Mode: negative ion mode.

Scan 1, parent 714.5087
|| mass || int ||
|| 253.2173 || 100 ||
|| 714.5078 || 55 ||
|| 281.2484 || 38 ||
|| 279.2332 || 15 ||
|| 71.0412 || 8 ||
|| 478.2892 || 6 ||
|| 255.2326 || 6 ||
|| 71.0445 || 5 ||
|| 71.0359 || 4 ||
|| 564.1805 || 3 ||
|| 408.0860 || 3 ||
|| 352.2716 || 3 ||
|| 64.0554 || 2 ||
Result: Likely formula C39H74NO8P ([M-H]-, ion C39H73NO8P-). Estimated probability 0.98. RT = 14.1 min Energy setting: 21.5.
Peaks:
714.5078 C39H73NO8P- (precursor)
281.2484 C18H33O2-
279.2332 C18H31O2-
255.2326 C16H31O2-
253.2173 C16H29O2-

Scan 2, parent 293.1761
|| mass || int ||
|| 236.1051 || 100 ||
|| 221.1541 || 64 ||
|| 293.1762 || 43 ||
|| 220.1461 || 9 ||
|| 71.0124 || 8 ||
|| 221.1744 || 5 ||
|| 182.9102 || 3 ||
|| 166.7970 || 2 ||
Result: Likely formula C17H26O4 ([M-H]-, ion C17H25O4-). Estimated probability 0.99. RT = 14.1 min Energy setting: 21.5.
Possible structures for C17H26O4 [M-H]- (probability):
CC(C)(C)C1=CC(O)(CCC(=O)O)C=C(C(C)(C)C)C1=O (0.37)
CCOC(=O)C1=CC(O)(C(C)(C)C)C(=O)C(C(C)(C)C)=C1 (0.04)
(3,5-ditert-butyl-4-hydroxyphenyl) 3-hydroxypropanoate, CC(C)(C)c1cc(OC(=O)CCO)cc(C(C)(C)C)c1O (0.04)
not listed (0.55)
Peaks:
293.1762 C17H25O4- (precursor)
236.1051 C13H16O4-•
221.1541 C14H21O2- (C3H4O2 lost)

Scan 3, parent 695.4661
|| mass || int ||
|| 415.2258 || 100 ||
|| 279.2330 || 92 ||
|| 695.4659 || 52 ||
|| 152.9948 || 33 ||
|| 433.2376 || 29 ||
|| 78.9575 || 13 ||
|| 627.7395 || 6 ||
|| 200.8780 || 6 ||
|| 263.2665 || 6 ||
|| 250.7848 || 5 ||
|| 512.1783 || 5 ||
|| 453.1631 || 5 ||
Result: Head-group and chain ions give phosphatidic acid: PA 18:2_18:2, C39H69O8P, [M-H]-. RT = 14.2 min Energy setting: 21.5.
Peaks:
695.4659 C39H68O8P- (precursor)
415.2258 C21H36O6P-
279.2330 C18H31O2-

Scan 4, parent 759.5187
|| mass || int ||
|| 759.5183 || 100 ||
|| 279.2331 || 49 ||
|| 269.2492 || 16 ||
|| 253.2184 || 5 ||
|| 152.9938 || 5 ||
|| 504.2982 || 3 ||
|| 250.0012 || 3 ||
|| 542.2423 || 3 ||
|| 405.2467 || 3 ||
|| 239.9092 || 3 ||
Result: Likely formula C41H77O10P ([M-H]-, ion C41H76O10P-). Class: Glycerophospholipids. Estimated probability 0.96. RT = 14.2 min Energy setting: 21.5.
Peaks:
759.5183 C41H76O10P- (precursor)
279.2331 C18H31O2-
269.2492 C17H33O2-

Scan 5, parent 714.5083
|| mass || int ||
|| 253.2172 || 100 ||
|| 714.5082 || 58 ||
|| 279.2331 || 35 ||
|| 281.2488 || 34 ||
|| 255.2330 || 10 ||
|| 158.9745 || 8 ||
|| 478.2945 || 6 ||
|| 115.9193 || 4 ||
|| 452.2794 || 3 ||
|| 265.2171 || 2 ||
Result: [M-H]- of PE 16:1_18:1, C39H74NO8P (rule-based lipid annotation). RT = 14.3 min Energy setting: 21.5.
Peaks:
714.5082 C39H73NO8P- (precursor)
478.2945 C23H45NO7P-
281.2488 C18H33O2-
279.2331 C18H31O2-
255.2330 C16H31O2-
253.2172 C16H29O2-

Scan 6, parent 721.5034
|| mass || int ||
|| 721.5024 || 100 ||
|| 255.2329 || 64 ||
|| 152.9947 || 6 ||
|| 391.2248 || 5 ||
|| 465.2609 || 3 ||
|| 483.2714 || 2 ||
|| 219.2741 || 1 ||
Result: Level 3: PG 16:0_16:0 | C38H75O10P | [M-H]-. RT = 14.3 min Energy setting: 21.5.
Peaks:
721.5024 C38H74O10P- (precursor)
391.2248 C19H36O6P-
255.2329 C16H31O2-

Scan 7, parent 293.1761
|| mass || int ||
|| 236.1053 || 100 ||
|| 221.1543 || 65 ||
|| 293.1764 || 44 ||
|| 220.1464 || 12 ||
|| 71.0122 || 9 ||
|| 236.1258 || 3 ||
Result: Ion formula C17H25O4-; adduct and structure open. Estimated probability 1.00. RT = 14.3 min Energy setting: 21.5.
Peaks:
293.1764 C17H25O4- (precursor)
236.1053 C13H16O4-•
221.1543 C14H21O2- (C3H4O2 lost)
220.1464 C14H20O2-•

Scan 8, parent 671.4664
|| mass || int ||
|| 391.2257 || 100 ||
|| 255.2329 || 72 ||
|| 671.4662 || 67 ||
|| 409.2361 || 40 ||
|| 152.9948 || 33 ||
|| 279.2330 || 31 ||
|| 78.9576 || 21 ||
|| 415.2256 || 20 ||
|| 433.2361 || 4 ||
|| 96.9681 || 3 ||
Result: [M-H]- of PA 16:0_18:2, C37H69O8P (rule-based lipid annotation). RT = 14.4 min Energy setting: 21.5.
Peaks:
671.4662 C37H68O8P- (precursor)
433.2361 C21H38O7P-
415.2256 C21H36O6P-
409.2361 C19H38O7P-
391.2257 C19H36O6P-
279.2330 C18H31O2-
255.2329 C16H31O2-

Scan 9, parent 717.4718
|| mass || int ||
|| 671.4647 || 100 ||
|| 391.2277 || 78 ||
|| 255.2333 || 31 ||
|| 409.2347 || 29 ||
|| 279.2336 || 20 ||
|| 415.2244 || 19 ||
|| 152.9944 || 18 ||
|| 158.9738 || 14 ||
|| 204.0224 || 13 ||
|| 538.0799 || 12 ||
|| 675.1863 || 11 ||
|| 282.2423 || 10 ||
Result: Ion formula C38H70O10P-; adduct and structure open. Estimated probability 1.00. RT = 14.4 min Energy setting: 21.5.
Peaks:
671.4647 C37H68O8P- (CH2O2 lost)
415.2244 C21H36O6P-
391.2277 C26H31O3-
279.2336 C18H31O2-
255.2333 C16H31O2-

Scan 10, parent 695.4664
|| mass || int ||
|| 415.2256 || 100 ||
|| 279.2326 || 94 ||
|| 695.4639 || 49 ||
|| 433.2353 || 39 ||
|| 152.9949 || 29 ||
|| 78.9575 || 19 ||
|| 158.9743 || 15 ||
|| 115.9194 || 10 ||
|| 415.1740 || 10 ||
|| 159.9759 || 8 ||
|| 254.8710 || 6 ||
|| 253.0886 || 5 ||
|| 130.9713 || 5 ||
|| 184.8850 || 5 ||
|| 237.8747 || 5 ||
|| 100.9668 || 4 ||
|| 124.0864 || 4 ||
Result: Level 3: PA 18:2_18:2 | C39H69O8P | [M-H]-. RT = 14.4 min Energy setting: 21.5.
Peaks:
695.4639 C39H68O8P- (precursor)
433.2353 C21H38O7P-
415.2256 C21H36O6P-
279.2326 C18H31O2-
152.9949 C3H6O5P-

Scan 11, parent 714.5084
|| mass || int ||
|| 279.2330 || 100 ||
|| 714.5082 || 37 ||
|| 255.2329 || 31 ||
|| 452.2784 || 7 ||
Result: [M-H]- of PE 16:0_18:2, C39H74NO8P (rule-based lipid annotation). RT = 14.4 min Energy setting: 21.5.
Peaks:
714.5082 C39H73NO8P- (precursor)
452.2784 C21H43NO7P-
279.2330 C18H31O2-
255.2329 C16H31O2-

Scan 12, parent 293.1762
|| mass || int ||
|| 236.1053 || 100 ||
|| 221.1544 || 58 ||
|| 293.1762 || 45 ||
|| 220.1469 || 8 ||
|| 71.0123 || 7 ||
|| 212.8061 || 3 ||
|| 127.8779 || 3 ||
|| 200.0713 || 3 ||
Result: Ion formula C17H25O4-; adduct and structure open. Estimated probability 1.00. RT = 14.5 min Energy setting: 21.5.
Peaks:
293.1762 C17H25O4- (precursor)
236.1053 C13H16O4-•
221.1544 C14H21O2- (C3H4O2 lost)

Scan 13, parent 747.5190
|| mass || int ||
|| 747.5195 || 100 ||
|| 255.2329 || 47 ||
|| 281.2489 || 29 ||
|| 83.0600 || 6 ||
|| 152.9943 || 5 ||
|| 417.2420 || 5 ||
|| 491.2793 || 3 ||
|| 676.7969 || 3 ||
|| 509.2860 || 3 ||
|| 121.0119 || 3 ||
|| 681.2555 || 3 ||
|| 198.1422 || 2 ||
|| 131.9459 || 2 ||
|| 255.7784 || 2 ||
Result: Tentative composition C40H76O10P-. RT = 14.5 min Energy setting: 21.5.
Peaks:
747.5195 C40H76O10P- (precursor)
491.2793 C24H44O8P-
417.2420 C21H38O6P-
281.2489 C18H33O2-
255.2329 C16H31O2-

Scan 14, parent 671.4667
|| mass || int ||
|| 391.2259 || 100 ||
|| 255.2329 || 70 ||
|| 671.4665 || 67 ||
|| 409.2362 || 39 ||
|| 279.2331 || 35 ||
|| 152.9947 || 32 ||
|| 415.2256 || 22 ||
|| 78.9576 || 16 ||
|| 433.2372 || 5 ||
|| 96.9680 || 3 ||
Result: Head-group and chain ions give phosphatidic acid: PA 16:0_18:2, C37H69O8P, [M-H]-. RT = 14.5 min Energy setting: 21.5.
Peaks:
671.4665 C37H68O8P- (precursor)
433.2372 C21H38O7P-
415.2256 C21H36O6P-
409.2362 C19H38O7P-
391.2259 C19H36O6P-
279.2331 C18H31O2-
255.2329 C16H31O2-

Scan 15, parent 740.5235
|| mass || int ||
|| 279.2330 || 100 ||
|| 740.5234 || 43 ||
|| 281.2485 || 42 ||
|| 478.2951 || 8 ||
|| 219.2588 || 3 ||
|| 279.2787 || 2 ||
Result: Likely formula C41H76NO8P ([M-H]-, ion C41H75NO8P-). Estimated probability 1.00. RT = 14.6 min Energy setting: 21.5.
Peaks:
740.5234 C41H75NO8P- (precursor)
478.2951 C23H45NO7P-
281.2485 C18H33O2-
279.2330 C18H31O2-

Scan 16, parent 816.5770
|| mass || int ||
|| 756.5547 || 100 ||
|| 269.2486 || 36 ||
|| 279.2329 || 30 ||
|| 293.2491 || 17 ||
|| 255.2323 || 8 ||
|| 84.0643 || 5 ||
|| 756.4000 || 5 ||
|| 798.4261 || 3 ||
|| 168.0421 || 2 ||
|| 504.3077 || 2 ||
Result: [M+HCOO]- of PC 17:0_18:2, C43H82NO8P (rule-based lipid annotation). RT = 14.6 min Energy setting: 21.5.
Peaks:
756.5547 C42H79NO8P- (C2H4O2 lost)
293.2491 C19H33O2-
279.2329 C18H31O2-
269.2486 C17H33O2-
255.2323 C16H31O2-

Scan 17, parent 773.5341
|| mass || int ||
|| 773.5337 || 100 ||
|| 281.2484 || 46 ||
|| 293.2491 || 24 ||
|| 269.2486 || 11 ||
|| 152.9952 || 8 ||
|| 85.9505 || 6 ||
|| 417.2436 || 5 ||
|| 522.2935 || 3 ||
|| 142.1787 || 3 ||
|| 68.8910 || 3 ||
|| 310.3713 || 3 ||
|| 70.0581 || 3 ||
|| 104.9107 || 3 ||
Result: [M-H]- of PG 18:1_18:1, C42H79O10P (rule-based lipid annotation). RT = 14.6 min Energy setting: 21.5.
Peaks:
773.5337 C42H78O10P- (precursor)
417.2436 C28H33O3-
293.2491 C19H33O2-
281.2484 C18H33O2-
269.2486 C17H33O2-
152.9952 C3H6O5P-

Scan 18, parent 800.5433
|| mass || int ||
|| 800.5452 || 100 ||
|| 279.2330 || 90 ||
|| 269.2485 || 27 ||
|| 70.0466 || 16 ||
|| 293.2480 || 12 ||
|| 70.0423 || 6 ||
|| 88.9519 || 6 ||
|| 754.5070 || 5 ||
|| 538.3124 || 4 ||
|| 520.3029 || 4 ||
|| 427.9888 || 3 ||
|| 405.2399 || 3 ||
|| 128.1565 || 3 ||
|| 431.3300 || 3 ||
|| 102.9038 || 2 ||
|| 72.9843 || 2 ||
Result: Ion formula C41H80NNaO10P-; adduct and structure open. This ion alone may not settle the call. Estimated probability 0.98. RT = 14.7 min Energy setting: 21.5.
Peaks:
800.5452 C41H80NNaO10P- (precursor)
538.3124 C23H50NNaO9P-
293.2480 C19H33O2-
279.2330 C18H31O2-
269.2485 C17H33O2-

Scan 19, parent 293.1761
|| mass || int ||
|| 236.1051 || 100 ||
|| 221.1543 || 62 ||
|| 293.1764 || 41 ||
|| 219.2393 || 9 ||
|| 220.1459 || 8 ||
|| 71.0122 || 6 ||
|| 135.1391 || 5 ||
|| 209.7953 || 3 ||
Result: Likely formula C17H26O4 ([M-H]-, ion C17H25O4-). Estimated probability 0.99. RT = 14.7 min Energy setting: 21.5.
Possible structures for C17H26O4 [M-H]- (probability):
CC(C)(C)C1=CC(O)(CCC(=O)O)C=C(C(C)(C)C)C1=O (0.37)
CCOC(=O)C1=CC(O)(C(C)(C)C)C(=O)C(C(C)(C)C)=C1 (0.04)
(3,5-ditert-butyl-4-hydroxyphenyl) 3-hydroxypropanoate, CC(C)(C)c1cc(OC(=O)CCO)cc(C(C)(C)C)c1O (0.04)
not listed (0.55)
Peaks:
293.1764 C17H25O4- (precursor)
236.1051 C13H16O4-•
221.1543 C14H21O2- (C3H4O2 lost)

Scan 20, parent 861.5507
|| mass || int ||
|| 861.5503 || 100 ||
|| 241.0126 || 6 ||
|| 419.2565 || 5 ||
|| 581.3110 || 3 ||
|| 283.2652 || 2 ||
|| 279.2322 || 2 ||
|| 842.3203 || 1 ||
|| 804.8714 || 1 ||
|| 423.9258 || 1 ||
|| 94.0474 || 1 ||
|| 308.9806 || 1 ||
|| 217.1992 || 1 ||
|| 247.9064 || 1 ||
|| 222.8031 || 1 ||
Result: [M-H]- of PI 18:0_18:2, C45H83O13P (rule-based lipid annotation). RT = 14.7 min Energy setting: 21.5.
Peaks:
861.5503 C45H82O13P- (precursor)
581.3110 C27H50O11P-
419.2565 C21H40O6P-
283.2652 C18H35O2-
279.2322 C18H31O2-
241.0126 C6H10O8P-

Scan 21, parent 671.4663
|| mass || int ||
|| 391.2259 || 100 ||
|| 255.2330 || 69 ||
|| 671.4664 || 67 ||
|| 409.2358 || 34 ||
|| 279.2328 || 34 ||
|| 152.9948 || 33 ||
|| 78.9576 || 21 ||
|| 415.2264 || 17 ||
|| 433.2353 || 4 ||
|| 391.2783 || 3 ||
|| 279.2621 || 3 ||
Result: [M-H]- of PA 16:0_18:2, C37H69O8P (rule-based lipid annotation). RT = 14.7 min Energy setting: 21.5.
Peaks:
671.4664 C37H68O8P- (precursor)
415.2264 C21H36O6P-
409.2358 C19H38O7P-
391.2259 C19H36O6P-
279.2328 C18H31O2-
255.2330 C16H31O2-

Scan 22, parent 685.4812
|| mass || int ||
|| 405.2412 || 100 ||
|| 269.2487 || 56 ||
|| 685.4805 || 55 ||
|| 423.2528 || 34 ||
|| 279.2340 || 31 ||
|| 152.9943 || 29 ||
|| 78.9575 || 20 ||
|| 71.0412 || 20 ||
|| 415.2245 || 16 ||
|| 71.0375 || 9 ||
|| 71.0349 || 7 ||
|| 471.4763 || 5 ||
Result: Ion formula C38H70O8P-; adduct and structure open. Class: Glycerophospholipids. Estimated probability 1.00. RT = 14.8 min Energy setting: 21.5.
Peaks:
685.4805 C38H70O8P- (precursor)
423.2528 C20H40O7P-
415.2245 C21H36O6P-
405.2412 C20H38O6P-
269.2487 C17H33O2-

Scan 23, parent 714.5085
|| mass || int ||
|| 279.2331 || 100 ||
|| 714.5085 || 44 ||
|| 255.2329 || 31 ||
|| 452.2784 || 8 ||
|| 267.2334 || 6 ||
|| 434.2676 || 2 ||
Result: Level 3: PE 16:0_18:2 | C39H74NO8P | [M-H]-. RT = 14.8 min Energy setting: 21.5.
Peaks:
714.5085 C39H73NO8P- (precursor)
452.2784 C21H43NO7P-
279.2331 C18H31O2-
267.2334 C17H31O2-
255.2329 C16H31O2-

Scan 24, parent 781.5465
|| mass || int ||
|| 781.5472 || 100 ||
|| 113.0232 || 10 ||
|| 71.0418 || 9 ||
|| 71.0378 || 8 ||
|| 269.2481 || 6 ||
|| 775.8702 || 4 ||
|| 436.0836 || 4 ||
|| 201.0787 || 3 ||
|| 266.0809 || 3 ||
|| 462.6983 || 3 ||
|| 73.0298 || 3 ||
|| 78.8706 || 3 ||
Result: No annotation. RT = 14.8 min Energy setting: 21.5.

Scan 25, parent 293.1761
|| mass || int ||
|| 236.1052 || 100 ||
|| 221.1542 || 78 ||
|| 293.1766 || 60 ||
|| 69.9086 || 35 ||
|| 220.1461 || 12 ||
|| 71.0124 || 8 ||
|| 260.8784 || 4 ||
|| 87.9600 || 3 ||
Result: Likely formula C17H26O4 ([M-H]-, ion C17H25O4-). Estimated probability 0.98. RT = 14.9 min Energy setting: 21.5.
Possible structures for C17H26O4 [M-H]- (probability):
CC(C)(C)C1=CC(O)(CCC(=O)O)C=C(C(C)(C)C)C1=O (0.37)
CCOC(=O)C1=CC(O)(C(C)(C)C)C(=O)C(C(C)(C)C)=C1 (0.04)
(3,5-ditert-butyl-4-hydroxyphenyl) 3-hydroxypropanoate, CC(C)(C)c1cc(OC(=O)CCO)cc(C(C)(C)C)c1O (0.04)
not listed (0.55)
Peaks:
293.1766 C17H25O4- (precursor)
236.1052 C13H16O4-•
221.1542 C14H21O2- (C3H4O2 lost)
220.1461 C14H20O2-•

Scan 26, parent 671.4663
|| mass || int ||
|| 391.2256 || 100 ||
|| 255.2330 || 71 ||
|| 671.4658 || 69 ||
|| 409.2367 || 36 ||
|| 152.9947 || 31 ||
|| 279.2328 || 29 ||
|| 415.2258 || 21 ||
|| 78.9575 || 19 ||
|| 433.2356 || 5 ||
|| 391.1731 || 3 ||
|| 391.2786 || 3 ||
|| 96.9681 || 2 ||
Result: phosphatidic acid; PA 16:0_18:2; C37H69O8P; [M-H]-. RT = 14.9 min Energy setting: 21.5.
Peaks:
671.4658 C37H68O8P- (precursor)
433.2356 C21H38O7P-
415.2258 C21H36O6P-
409.2367 C19H38O7P-
391.2256 C19H36O6P-
279.2328 C18H31O2-
255.2330 C16H31O2-

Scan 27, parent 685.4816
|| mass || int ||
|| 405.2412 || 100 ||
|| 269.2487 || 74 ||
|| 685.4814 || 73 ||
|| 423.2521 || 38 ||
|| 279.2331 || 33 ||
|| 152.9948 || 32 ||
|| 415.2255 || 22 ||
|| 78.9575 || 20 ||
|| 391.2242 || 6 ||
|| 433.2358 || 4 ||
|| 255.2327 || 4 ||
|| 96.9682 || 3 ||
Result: Level 3: PA 17:0_18:2 | C38H71O8P | [M-H]-. RT = 14.9 min Energy setting: 21.5.
Peaks:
685.4814 C38H70O8P- (precursor)
433.2358 C21H38O7P-
423.2521 C20H40O7P-
415.2255 C21H36O6P-
405.2412 C20H38O6P-
279.2331 C18H31O2-
269.2487 C17H33O2-
255.2327 C16H31O2-

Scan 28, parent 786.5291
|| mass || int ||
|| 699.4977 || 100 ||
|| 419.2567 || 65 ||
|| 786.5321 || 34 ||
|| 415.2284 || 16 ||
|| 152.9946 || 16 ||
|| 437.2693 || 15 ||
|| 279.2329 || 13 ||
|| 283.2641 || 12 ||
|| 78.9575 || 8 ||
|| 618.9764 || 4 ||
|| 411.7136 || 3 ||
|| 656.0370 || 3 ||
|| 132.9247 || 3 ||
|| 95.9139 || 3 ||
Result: Ion formula C42H77NO10P-; adduct and structure open. Estimated probability 1.00. RT = 15.0 min Energy setting: 21.5.
Peaks:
786.5321 C42H77NO10P- (precursor)
699.4977 C39H72O8P- (C3H5NO2 lost)
437.2693 C24H40NO4P-•
419.2567 C21H40O6P-
415.2284 C28H31O3-
283.2641 C18H35O2-
279.2329 C18H31O2-

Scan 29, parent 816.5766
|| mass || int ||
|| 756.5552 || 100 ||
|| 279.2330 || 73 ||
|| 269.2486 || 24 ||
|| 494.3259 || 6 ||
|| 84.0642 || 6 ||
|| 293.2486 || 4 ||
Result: Level 3: PC 17:0_18:2 | C43H82NO8P | [M+HCOO]-. Double-bond positions are not determined. RT = 15.0 min Energy setting: 21.5.
Peaks:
756.5552 C42H79NO8P- (C2H4O2 lost)
494.3259 C24H49NO7P-
279.2330 C18H31O2-
269.2486 C17H33O2-

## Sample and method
Sample origin: Solanum lycopersicum
Instrument: Thermo Q Exactive Plus Orbitrap
Method: C30 reversed phase, negative mode
Strain: Moneymaker
Treatment: control (no waterlogging)
Material: roots
Extract: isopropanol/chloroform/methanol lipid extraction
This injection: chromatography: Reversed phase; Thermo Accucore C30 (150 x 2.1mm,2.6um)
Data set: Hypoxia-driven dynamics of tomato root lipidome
